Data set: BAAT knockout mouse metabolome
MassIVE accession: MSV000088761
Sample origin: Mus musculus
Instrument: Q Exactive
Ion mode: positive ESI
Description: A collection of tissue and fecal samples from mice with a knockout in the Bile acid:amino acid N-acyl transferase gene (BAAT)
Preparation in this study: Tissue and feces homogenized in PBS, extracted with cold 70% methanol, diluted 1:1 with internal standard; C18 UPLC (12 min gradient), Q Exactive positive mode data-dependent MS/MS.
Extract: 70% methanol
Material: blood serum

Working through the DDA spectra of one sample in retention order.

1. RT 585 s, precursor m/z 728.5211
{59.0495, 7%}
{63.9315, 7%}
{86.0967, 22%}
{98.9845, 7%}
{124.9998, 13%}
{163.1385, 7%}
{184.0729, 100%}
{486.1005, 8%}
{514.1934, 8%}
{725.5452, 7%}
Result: phosphatidylcholine; PC 32:3; C40H74NO8P; [M+H]+.
Fragment ions: 59.0495 C3H7O+ | 86.0967 C5H12N+ | 98.9845 H4O4P+ | 124.9998 C2H6O4P+ | 184.0729 C5H15NO4P+

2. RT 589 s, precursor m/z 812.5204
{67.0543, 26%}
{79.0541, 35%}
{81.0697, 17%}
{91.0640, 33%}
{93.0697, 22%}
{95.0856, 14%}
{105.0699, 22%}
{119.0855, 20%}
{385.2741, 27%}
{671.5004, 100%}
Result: PE 42:10, C47H74NO8P, [M+H]+; phosphatidylethanolamine by its class-specific fragments. Only the total of carbons and double bonds is known.
Fragment ions: 67.0543 C5H7+ | 79.0541 C6H7+ | 81.0697 C6H9+ | 93.0697 C7H9+ | 95.0856 C7H11+ | 105.0699 C8H9+ | 119.0855 C9H11+ | 385.2741 C25H37O3+

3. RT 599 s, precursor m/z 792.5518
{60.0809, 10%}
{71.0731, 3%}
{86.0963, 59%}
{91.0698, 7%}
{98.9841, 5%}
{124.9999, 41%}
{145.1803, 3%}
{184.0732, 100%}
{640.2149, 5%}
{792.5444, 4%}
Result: Composition C45H79NO8P+; not identified further. Estimated probability 0.99.
Fragment ions: 60.0809 C3H10N+ | 86.0963 C5H12N+ | 98.9841 H4O4P+ | 124.9999 C2H6O4P+ | 184.0732 C5H15NO4P+ | 792.5444 C45H79NO8P+ precursor

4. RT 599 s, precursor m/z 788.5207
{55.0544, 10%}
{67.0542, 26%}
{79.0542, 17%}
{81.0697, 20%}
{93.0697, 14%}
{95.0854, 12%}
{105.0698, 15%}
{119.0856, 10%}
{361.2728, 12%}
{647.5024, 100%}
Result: PE 40:8, C45H74NO8P, [M+H]+; phosphatidylethanolamine by its class-specific fragments.
Fragment ions: 55.0544 C4H7+ | 67.0542 C5H7+ | 79.0542 C6H7+ | 81.0697 C6H9+ | 93.0697 C7H9+ | 95.0854 C7H11+ | 105.0698 C8H9+ | 119.0856 C9H11+ | 361.2728 C23H37O3+ | 647.5024 C43H67O4+ (C2H8NO4P lost)
